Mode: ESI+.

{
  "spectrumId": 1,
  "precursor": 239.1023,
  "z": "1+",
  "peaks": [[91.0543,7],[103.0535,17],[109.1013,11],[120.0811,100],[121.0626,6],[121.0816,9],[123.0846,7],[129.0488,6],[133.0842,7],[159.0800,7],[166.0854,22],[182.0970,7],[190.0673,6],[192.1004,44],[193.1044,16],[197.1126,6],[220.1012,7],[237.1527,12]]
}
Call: The ion is C11H15N2O4+. Likely class: Carboxylic acids and derivatives. RT = 166 s.
Annotated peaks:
  166.0854 C9H12NO2+
  121.0626 C8H9O+
  120.0811 C8H10N+
  109.1013 C8H13+
  103.0535 C8H7+
  91.0543 C7H7+

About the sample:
Sample origin: Homo sapiens
Acquired on: maXis
Study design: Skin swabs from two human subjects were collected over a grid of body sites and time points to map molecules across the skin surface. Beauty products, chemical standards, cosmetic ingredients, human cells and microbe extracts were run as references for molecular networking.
Material: skin swab
Data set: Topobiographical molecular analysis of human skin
